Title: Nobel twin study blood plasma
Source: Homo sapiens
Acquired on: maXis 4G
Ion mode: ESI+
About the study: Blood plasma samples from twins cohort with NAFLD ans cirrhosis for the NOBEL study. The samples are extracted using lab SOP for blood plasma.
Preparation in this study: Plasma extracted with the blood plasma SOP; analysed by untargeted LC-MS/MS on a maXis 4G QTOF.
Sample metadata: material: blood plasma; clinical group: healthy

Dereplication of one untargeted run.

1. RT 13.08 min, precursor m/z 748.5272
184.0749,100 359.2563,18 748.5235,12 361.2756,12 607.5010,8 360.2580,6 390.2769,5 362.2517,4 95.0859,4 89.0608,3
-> Composition C43H75NO7P+; not identified further.
Peaks: 184.0749 C5H15NO4P+; 361.2756 C23H37O3+; 362.2517 C25H32NO+; 390.2769 C20H41NO4P+; 748.5235 C43H75NO7P+ precursor

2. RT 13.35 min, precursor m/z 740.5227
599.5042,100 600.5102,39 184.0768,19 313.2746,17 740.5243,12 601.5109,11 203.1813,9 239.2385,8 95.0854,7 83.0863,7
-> Composition C41H75NO8P+; not identified further. Likely class: Glycerophospholipids.
Peaks: 83.0863 C6H11+; 95.0854 C7H11+; 184.0768 C12H10NO+; 203.1813 C15H23+; 239.2385 C16H31O+; 313.2746 C19H37O3+; 599.5042 C39H67O4+ (C2H8NO4P lost); 740.5243 C41H75NO8P+ precursor

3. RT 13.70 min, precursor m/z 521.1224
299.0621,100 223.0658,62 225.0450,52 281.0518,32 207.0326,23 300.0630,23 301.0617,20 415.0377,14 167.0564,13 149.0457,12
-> No confident match or formula.

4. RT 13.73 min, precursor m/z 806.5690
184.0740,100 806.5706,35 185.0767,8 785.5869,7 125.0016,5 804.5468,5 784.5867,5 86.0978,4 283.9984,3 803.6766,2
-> [M+H]+ of PC 38:6, C46H80NO8P (rule-based lipid annotation).
Peaks: 184.0740 C5H15NO4P+; 806.5706 C46H81NO8P+ precursor

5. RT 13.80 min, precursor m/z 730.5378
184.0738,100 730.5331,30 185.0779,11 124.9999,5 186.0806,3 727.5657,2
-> [M+H]+ of PC 32:2, C40H76NO8P (rule-based lipid annotation).
Peaks: 124.9999 C2H6O4P+; 184.0738 C5H15NO4P+; 730.5331 C40H77NO8P+ precursor

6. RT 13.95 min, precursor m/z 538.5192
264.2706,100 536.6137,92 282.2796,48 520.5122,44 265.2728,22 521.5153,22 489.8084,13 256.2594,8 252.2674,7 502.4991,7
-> ceramide; Cer 18:1;O2/16:0; C34H67NO3; [M+H]+.
Peaks: 264.2706 C18H34N+; 282.2796 C18H36NO+; 502.4991 C34H64NO+ (2 H2O lost); 520.5122 C34H66NO2+ (H2O lost)

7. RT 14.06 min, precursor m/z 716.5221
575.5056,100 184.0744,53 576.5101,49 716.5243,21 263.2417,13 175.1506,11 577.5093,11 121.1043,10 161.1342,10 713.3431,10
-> Composition C39H75NO8P+; not identified further.
Peaks: 161.1342 C12H17+; 184.0744 C5H15NO4P+; 575.5056 C37H67O4+ (C2H8NO4P lost); 716.5243 C39H75NO8P+ precursor

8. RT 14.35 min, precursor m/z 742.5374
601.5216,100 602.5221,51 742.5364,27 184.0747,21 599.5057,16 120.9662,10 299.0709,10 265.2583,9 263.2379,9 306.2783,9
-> Composition C41H77NO8P+; not identified further. Likely class: Glycerophospholipids.
Peaks: 184.0747 C5H15NO4P+; 263.2379 C18H31O+; 599.5057 C39H67O4+ (C2H10NO4P lost); 601.5216 C39H69O4+ (C2H8NO4P lost); 742.5364 C41H77NO8P+ precursor

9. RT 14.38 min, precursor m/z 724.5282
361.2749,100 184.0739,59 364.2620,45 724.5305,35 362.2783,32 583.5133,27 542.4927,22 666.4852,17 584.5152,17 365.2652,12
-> Composition C41H75NO7P+; not identified further.
Peaks: 184.0739 C5H15NO4P+; 361.2749 C23H37O3+; 364.2620 C18H39NO4P+; 583.5133 C39H67O3+ (C2H8NO4P lost); 666.4852 C38H69NO6P+ (C3H6O lost); 724.5305 C41H75NO7P+ precursor

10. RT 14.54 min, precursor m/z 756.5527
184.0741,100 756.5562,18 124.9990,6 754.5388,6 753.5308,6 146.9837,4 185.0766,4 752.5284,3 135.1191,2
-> Likely formula C42H78NO8P ([M+H]+, ion C42H79NO8P+). Likely class: Glycerophospholipids.
Peaks: 184.0741 C5H15NO4P+; 756.5562 C42H79NO8P+ precursor
